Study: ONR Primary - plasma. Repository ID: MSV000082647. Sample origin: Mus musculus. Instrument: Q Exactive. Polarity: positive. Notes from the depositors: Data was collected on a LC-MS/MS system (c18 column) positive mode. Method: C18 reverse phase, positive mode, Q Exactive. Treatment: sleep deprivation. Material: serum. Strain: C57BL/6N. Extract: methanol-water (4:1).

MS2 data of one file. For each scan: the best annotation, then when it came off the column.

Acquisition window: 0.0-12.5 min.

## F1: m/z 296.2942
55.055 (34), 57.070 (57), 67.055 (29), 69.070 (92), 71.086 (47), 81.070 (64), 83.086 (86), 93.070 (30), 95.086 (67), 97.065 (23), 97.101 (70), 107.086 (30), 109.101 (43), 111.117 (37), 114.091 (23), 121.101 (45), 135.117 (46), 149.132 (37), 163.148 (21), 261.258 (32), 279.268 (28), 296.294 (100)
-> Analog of FA 18:1 amide; mass difference +14.0157, +CH2. That gives C19H37NO ([M+H]+). Probably one more CH2 (methylated form or homolog); the site is not known. tR 8.05 min.
Peak assignments: 55.055: C4H7+; 57.070: C4H9+; 67.055: C5H7+; 69.070: C5H9+; 71.086: C5H11+; 81.070: C6H9+; 83.086: C6H11+; 93.070: C7H9+; 95.086: C7H11+; 97.065: C6H9O+; 97.101: C7H13+; 107.086: C8H11+; 109.101: C8H13+; 111.117: C8H15+; 114.091: C6H12NO+; 121.101: C9H13+; 135.117: C10H15+; 149.132: C11H17+; 261.258: C19H33+ (H2O + NH3 lost); 279.268: C19H35O+ (NH3 lost); 296.294: precursor

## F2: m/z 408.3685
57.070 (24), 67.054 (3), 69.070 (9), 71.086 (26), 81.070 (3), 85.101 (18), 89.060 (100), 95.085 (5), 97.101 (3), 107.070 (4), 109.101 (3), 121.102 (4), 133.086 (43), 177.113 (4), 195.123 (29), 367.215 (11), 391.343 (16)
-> Ion C22H50NO5+, likely [M+NH4]+ of C22H46O5; structure open. tR 7.97 min.
Possible structures for C22H46O5 [M+NH4]+ (probability): 2-[2-[2-(2-tetradecoxyethoxy)ethoxy]ethoxy]ethanol, CCCCCCCCCCCCCCOCCOCCOCCOCCO: 62%; none of these: 38%
Peak assignments: 57.070: C4H9+; 69.070: C5H9+; 71.086: C5H11+; 85.101: C6H13+; 95.085: C7H11+; 195.123: C8H19O5+; 391.343: C22H47O5+ (NH3 lost)

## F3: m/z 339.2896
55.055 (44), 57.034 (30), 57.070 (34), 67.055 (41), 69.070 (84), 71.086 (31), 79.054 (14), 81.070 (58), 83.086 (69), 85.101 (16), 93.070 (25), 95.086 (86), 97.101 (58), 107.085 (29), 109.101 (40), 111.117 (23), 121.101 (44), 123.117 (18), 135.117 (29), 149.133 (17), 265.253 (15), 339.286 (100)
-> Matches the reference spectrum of MG 18:1: C21H40O4, ion [M+H-H2O]+. Double-bond position and branching are not determined. tR 7.85 min.
Peak assignments: 55.055: C4H7+; 57.034: C3H5O+; 57.070: C4H9+; 67.055: C5H7+; 69.070: C5H9+; 71.086: C5H11+; 79.054: C6H7+; 81.070: C6H9+; 83.086: C6H11+; 85.101: C6H13+; 93.070: C7H9+; 95.086: C7H11+; 97.101: C7H13+; 107.085: C8H11+; 109.101: C8H13+; 111.117: C8H15+; 121.101: C9H13+; 123.117: C9H15+; 135.117: C10H15+; 149.133: C11H17+; 265.253: C18H33O+ (C3H6O2 lost); 339.286: precursor

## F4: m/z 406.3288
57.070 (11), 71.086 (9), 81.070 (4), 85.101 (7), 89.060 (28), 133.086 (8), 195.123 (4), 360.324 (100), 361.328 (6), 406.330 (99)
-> The ion is C23H45NNaO3+. This ion alone may not settle the call. tR 8.34 min.
Peak assignments: 57.070: C4H9+; 71.086: C5H11+; 81.070: C6H9+; 85.101: C6H13+; 360.324: C22H43NNaO+ (CH2O2 lost); 406.330: precursor

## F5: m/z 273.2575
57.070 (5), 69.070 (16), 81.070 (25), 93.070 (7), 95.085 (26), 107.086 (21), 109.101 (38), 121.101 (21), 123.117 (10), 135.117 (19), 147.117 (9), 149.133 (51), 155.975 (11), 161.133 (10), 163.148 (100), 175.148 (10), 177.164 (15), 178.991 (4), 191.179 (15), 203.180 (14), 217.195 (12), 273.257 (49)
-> The ion is C20H33+. tR 8.17 min.
Peak assignments: 57.070: C4H9+; 69.070: C5H9+; 81.070: C6H9+; 93.070: C7H9+; 95.085: C7H11+; 107.086: C8H11+; 109.101: C8H13+; 121.101: C9H13+; 123.117: C9H15+; 135.117: C10H15+; 147.117: C11H15+; 149.133: C11H17+; 161.133: C12H17+; 163.148: C12H19+; 175.148: C13H19+ (C7H14 lost); 177.164: C13H21+ (C7H12 lost); 191.179: C14H23+ (C6H10 lost); 203.180: C15H23+ (C5H10 lost); 217.195: C16H25+ (C4H8 lost); 273.257: precursor

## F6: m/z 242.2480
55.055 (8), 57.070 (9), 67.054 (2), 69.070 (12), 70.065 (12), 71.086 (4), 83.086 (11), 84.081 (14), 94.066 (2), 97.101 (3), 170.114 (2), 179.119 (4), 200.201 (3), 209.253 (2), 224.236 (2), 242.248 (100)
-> Ion C15H32NO+, likely [M+H]+ of C15H31NO; structure open. tR 8.20 min.
Peak assignments: 55.055: C4H7+; 57.070: C4H9+; 67.054: C5H7+; 69.070: C5H9+; 70.065: C4H8N+; 71.086: C5H11+; 83.086: C6H11+; 84.081: C5H10N+; 97.101: C7H13+; 200.201: C12H26NO+ (C3H6 lost); 242.248: precursor

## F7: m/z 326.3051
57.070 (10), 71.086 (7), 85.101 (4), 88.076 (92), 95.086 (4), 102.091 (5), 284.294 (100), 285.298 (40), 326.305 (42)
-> The ion is C20H40NO2+. tR 8.32 min.
Peak assignments: 57.070: C4H9+; 71.086: C5H11+; 85.101: C6H13+; 88.076: C4H10NO+; 95.086: C7H11+; 102.091: C5H12NO+; 284.294: C18H38NO+ (C2H2O lost); 326.305: precursor

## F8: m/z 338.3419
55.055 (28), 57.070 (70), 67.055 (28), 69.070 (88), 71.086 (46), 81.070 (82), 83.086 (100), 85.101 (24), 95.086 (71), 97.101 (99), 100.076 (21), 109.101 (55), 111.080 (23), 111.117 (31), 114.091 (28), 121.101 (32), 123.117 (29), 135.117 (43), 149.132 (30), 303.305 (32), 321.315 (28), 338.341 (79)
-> FA 22:1 amide, C22H43NO, [M+H]+ (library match). Double-bond position and branching are not determined. tR 8.31 min.
Peak assignments: 55.055: C4H7+; 57.070: C4H9+; 67.055: C5H7+; 69.070: C5H9+; 71.086: C5H11+; 81.070: C6H9+; 83.086: C6H11+; 85.101: C6H13+; 95.086: C7H11+; 97.101: C7H13+; 100.076: C5H10NO+; 109.101: C8H13+; 111.080: C7H11O+; 111.117: C8H15+; 114.091: C6H12NO+; 121.101: C9H13+; 123.117: C9H15+; 135.117: C10H15+; 149.132: C11H17+; 303.305: C22H39+ (H2O + NH3 lost); 321.315: C22H41O+ (NH3 lost); 338.341: precursor

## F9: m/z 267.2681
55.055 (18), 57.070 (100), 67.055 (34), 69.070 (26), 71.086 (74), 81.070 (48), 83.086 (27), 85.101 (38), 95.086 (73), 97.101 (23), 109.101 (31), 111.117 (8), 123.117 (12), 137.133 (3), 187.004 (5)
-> The ion is C18H35O+. tR 8.35 min.
Peak assignments: 55.055: C4H7+; 57.070: C4H9+; 67.055: C5H7+; 69.070: C5H9+; 71.086: C5H11+; 81.070: C6H9+; 83.086: C6H11+; 85.101: C6H13+; 95.086: C7H11+; 97.101: C7H13+; 109.101: C8H13+; 111.117: C8H15+; 123.117: C9H15+

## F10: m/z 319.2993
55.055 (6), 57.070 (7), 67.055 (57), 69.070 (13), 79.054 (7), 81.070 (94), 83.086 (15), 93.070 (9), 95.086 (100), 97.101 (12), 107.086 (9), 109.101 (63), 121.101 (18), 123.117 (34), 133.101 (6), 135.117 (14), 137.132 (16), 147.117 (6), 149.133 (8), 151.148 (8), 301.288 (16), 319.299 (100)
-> The ion is C22H39O+. Likely class: Fatty Acyls. tR 8.60 min.
Peak assignments: 55.055: C4H7+; 57.070: C4H9+; 67.055: C5H7+; 69.070: C5H9+; 79.054: C6H7+; 81.070: C6H9+; 83.086: C6H11+; 93.070: C7H9+; 95.086: C7H11+; 97.101: C7H13+; 107.086: C8H11+; 109.101: C8H13+; 121.101: C9H13+; 123.117: C9H15+; 133.101: C10H13+; 135.117: C10H15+; 137.132: C10H17+; 147.117: C11H15+; 149.133: C11H17+; 151.148: C11H19+; 301.288: C22H37+ (H2O lost); 319.299: precursor

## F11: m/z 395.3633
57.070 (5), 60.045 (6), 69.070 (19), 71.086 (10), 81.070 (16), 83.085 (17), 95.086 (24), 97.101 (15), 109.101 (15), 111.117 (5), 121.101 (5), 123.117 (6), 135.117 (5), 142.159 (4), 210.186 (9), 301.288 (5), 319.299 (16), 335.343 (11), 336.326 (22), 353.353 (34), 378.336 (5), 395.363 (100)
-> Tentative composition C24H47N2O2+. tR 7.95 min.
Peak assignments: 57.070: C4H9+; 60.045: C2H6NO+; 69.070: C5H9+; 71.086: C5H11+; 81.070: C6H9+; 83.085: C6H11+; 95.086: C7H11+; 97.101: C7H13+; 109.101: C8H13+; 111.117: C8H15+; 121.101: C9H13+; 123.117: C9H15+; 135.117: C10H15+; 142.159: C9H20N+; 210.186: C13H24NO+; 301.288: C22H37+ (C2H10N2O2 lost); 319.299: C22H39O+ (C2H8N2O lost); 335.343: C22H43N2+ (C2H4O2 lost); 336.326: C22H42NO+ (C2H5NO lost); 353.353: C22H45N2O+ (C2H2O lost); 378.336: C24H44NO2+ (NH3 lost); 395.363: precursor

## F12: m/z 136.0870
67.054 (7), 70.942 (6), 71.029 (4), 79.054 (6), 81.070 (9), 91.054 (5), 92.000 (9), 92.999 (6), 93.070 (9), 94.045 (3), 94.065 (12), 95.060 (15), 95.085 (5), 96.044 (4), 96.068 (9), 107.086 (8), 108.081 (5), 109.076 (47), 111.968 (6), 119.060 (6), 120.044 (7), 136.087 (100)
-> The ion is C7H10N3+. tR 8.39 min.
Peak assignments: 67.054: C5H7+ (C2H3N3 lost); 79.054: C6H7+ (CH3N3 lost); 81.070: C6H9+ (CHN3 lost); 94.065: C6H8N+ (CH2N2 lost); 95.060: C5H7N2+ (C2H3N lost); 109.076: C6H9N2+ (HCN lost); 119.060: C7H7N2+ (NH3 lost); 136.087: precursor

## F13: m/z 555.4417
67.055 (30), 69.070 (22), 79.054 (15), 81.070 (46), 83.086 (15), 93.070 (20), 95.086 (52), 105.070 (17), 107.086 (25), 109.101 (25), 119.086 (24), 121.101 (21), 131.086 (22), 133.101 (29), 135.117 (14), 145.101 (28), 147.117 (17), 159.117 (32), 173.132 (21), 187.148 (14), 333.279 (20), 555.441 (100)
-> The ion is C36H59O4+. tR 8.72 min.
Peak assignments: 67.055: C5H7+; 69.070: C5H9+; 79.054: C6H7+; 81.070: C6H9+; 83.086: C6H11+; 93.070: C7H9+; 95.086: C7H11+; 105.070: C8H9+; 107.086: C8H11+; 109.101: C8H13+; 119.086: C9H11+; 121.101: C9H13+; 131.086: C10H11+; 133.101: C10H13+; 135.117: C10H15+; 145.101: C11H13+; 147.117: C11H15+; 159.117: C12H15+; 173.132: C13H17+; 187.148: C14H19+; 333.279: C22H37O2+; 555.441: precursor

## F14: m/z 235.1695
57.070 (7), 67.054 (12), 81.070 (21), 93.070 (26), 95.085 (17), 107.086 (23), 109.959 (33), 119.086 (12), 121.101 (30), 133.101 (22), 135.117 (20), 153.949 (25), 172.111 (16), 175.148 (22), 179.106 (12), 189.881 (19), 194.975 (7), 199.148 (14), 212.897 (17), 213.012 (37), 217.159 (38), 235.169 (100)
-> The ion is C15H23O2+. tR 7.87 min.
Peak assignments: 57.070: C4H9+; 67.054: C5H7+; 81.070: C6H9+; 93.070: C7H9+; 95.085: C7H11+; 107.086: C8H11+; 119.086: C9H11+; 121.101: C9H13+; 133.101: C10H13+; 135.117: C10H15+; 175.148: C13H19+ (C2H4O2 lost); 179.106: C11H15O2+ (C4H8 lost); 199.148: C15H19+ (2 H2O lost); 217.159: C15H21O+ (H2O lost); 235.169: precursor

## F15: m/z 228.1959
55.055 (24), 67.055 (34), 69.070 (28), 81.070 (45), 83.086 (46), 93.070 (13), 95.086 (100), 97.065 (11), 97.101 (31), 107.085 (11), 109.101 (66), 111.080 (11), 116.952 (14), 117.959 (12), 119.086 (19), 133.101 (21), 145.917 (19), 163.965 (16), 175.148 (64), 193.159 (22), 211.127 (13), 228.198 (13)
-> The ion is C13H26NO2+. tR 8.28 min.
Peak assignments: 55.055: C4H7+; 67.055: C5H7+; 69.070: C5H9+; 81.070: C6H9+; 83.086: C6H11+; 93.070: C7H9+; 95.086: C7H11+; 97.065: C6H9O+; 97.101: C7H13+; 107.085: C8H11+; 109.101: C8H13+; 111.080: C7H11O+; 119.086: C9H11+; 133.101: C10H13+ (C3H13NO2 lost); 175.148: C13H19+ (2 H2O + NH3 lost); 193.159: C13H21O+ (H2O + NH3 lost); 228.198: precursor

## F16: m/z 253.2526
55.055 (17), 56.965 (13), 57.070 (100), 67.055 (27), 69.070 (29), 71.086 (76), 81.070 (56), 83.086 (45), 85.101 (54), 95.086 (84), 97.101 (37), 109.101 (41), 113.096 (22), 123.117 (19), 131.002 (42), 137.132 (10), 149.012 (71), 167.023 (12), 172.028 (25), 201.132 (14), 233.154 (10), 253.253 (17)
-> The ion is C17H33O+. tR 8.13 min.
Peak assignments: 55.055: C4H7+; 57.070: C4H9+; 67.055: C5H7+; 69.070: C5H9+; 71.086: C5H11+; 81.070: C6H9+; 83.086: C6H11+; 85.101: C6H13+; 95.086: C7H11+; 97.101: C7H13+; 109.101: C8H13+; 113.096: C7H13O+; 123.117: C9H15+; 137.132: C10H17+; 253.253: precursor

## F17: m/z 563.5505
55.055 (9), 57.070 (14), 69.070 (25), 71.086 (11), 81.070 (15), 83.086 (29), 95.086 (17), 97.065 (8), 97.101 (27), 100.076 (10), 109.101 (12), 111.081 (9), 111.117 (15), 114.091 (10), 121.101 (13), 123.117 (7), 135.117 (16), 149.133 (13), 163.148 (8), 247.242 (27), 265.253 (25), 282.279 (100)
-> The ion is C36H71N2O2+. tR 7.80 min.
Peak assignments: 55.055: C4H7+; 57.070: C4H9+; 69.070: C5H9+; 71.086: C5H11+; 81.070: C6H9+; 83.086: C6H11+; 95.086: C7H11+; 97.065: C6H9O+; 97.101: C7H13+; 100.076: C5H10NO+; 109.101: C8H13+; 111.081: C7H11O+; 111.117: C8H15+; 114.091: C6H12NO+; 121.101: C9H13+; 123.117: C9H15+; 135.117: C10H15+; 149.133: C11H17+; 163.148: C12H19+; 247.242: C18H31+; 265.253: C18H33O+; 282.279: C18H36NO+

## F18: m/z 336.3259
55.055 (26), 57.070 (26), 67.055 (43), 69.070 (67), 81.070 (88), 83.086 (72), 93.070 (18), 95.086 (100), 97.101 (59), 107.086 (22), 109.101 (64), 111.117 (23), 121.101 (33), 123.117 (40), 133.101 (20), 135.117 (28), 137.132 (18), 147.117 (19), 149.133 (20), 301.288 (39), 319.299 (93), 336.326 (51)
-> Ion C22H42NO+, likely [M+H]+ of C22H41NO; structure open. tR 8.59 min.
Peak assignments: 55.055: C4H7+; 57.070: C4H9+; 67.055: C5H7+; 69.070: C5H9+; 81.070: C6H9+; 83.086: C6H11+; 93.070: C7H9+; 95.086: C7H11+; 97.101: C7H13+; 107.086: C8H11+; 109.101: C8H13+; 111.117: C8H15+; 121.101: C9H13+; 123.117: C9H15+; 133.101: C10H13+; 135.117: C10H15+; 137.132: C10H17+; 147.117: C11H15+; 149.133: C11H17+; 301.288: C22H37+ (H2O + NH3 lost); 319.299: C22H39O+ (NH3 lost); 336.326: precursor

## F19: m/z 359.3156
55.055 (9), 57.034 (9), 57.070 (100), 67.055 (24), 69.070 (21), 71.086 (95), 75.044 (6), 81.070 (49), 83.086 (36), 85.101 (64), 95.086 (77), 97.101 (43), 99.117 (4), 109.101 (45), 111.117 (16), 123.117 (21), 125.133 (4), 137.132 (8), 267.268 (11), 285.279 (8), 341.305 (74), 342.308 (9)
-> C21H42O4, seen as [M+H]+: MG 18:0. tR 8.37 min.
Peak assignments: 55.055: C4H7+; 57.034: C3H5O+; 57.070: C4H9+; 67.055: C5H7+; 69.070: C5H9+; 71.086: C5H11+; 75.044: C3H7O2+; 81.070: C6H9+; 83.086: C6H11+; 85.101: C6H13+; 95.086: C7H11+; 97.101: C7H13+; 99.117: C7H15+; 109.101: C8H13+; 111.117: C8H15+; 123.117: C9H15+; 125.133: C9H17+; 137.132: C10H17+; 267.268: C18H35O+ (C3H8O3 lost); 285.279: C18H37O2+ (C3H6O2 lost); 341.305: C21H41O3+ (H2O lost)

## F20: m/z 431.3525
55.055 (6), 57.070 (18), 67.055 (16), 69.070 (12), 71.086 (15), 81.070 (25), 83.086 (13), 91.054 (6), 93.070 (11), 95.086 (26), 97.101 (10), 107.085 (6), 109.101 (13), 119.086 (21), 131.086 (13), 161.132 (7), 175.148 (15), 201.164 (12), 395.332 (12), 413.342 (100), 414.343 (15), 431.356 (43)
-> The ion is C28H47O3+. tR 8.46 min.
Peak assignments: 55.055: C4H7+; 57.070: C4H9+; 67.055: C5H7+; 69.070: C5H9+; 71.086: C5H11+; 81.070: C6H9+; 83.086: C6H11+; 91.054: C7H7+; 93.070: C7H9+; 95.086: C7H11+; 97.101: C7H13+; 107.085: C8H11+; 109.101: C8H13+; 119.086: C9H11+; 131.086: C10H11+; 161.132: C12H17+; 175.148: C13H19+; 201.164: C15H21+; 395.332: C28H43O+ (2 H2O lost); 413.342: C28H45O2+ (H2O lost); 431.356: precursor

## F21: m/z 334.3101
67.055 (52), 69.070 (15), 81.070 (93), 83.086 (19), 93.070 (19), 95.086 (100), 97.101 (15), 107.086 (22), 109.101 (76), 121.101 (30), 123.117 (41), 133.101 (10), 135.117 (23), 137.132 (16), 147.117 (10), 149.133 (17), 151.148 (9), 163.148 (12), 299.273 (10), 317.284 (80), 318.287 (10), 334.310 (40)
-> The ion is C22H40NO+. tR 8.20 min.
Peak assignments: 67.055: C5H7+; 69.070: C5H9+; 81.070: C6H9+; 83.086: C6H11+; 93.070: C7H9+; 95.086: C7H11+; 97.101: C7H13+; 107.086: C8H11+; 109.101: C8H13+; 121.101: C9H13+; 123.117: C9H15+; 133.101: C10H13+; 135.117: C10H15+; 137.132: C10H17+; 147.117: C11H15+; 149.133: C11H17+; 151.148: C11H19+; 163.148: C12H19+; 299.273: C22H35+ (H2O + NH3 lost); 317.284: C22H37O+ (NH3 lost); 334.310: precursor

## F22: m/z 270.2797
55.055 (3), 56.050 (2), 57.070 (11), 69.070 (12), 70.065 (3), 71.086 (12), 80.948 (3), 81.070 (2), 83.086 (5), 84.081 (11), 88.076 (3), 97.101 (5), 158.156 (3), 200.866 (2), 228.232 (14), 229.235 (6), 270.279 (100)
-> Ion C17H36NO+, likely [M+H]+ of C17H35NO; structure open. tR 8.74 min.
Peak assignments: 55.055: C4H7+; 56.050: C3H6N+; 57.070: C4H9+; 69.070: C5H9+; 70.065: C4H8N+; 71.086: C5H11+; 81.070: C6H9+; 83.086: C6H11+; 84.081: C5H10N+; 88.076: C4H10NO+; 97.101: C7H13+; 228.232: C14H30NO+ (C3H6 lost); 270.279: precursor

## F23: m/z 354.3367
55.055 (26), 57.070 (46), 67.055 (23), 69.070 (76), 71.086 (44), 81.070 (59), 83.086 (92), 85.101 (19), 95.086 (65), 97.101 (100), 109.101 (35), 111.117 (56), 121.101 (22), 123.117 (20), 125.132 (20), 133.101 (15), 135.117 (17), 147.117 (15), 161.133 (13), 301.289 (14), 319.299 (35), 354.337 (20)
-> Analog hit: FA 22:1 amide | [M+H]+ | delta +15.9949 | +O. So [M+H]+ of C22H43NO2. Suggests an extra oxygen (hydroxylated or oxidized form). The link is tentative. tR 7.94 min.
Peak assignments: 55.055: C4H7+; 57.070: C4H9+; 67.055: C5H7+; 69.070: C5H9+; 71.086: C5H11+; 81.070: C6H9+; 83.086: C6H11+; 85.101: C6H13+; 95.086: C7H11+; 97.101: C7H13+; 109.101: C8H13+; 111.117: C8H15+; 121.101: C9H13+; 123.117: C9H15+; 125.132: C9H17+; 135.117: C10H15+; 319.299: C22H39O+ (H2O + NH3 lost); 354.337: precursor

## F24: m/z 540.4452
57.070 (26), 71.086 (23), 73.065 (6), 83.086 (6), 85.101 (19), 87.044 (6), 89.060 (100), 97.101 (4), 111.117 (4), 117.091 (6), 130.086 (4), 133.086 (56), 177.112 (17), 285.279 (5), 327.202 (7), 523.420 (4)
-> Ion C28H62NO8+, likely [M+NH4]+ of C28H58O8; structure open. tR 7.89 min.
Possible structures for C28H58O8 [M+NH4]+ (probability): CCCCCCCCCCCCCCOCCOCCOCCOCCOCCOCCOCCO: 48%; none of these: 52%
Peak assignments: 57.070: C4H9+; 71.086: C5H11+; 73.065: C4H9O+; 83.086: C6H11+; 85.101: C6H13+; 87.044: C4H7O2+; 97.101: C7H13+; 117.091: C6H13O2+; 285.279: C18H37O2+; 327.202: C14H31O8+
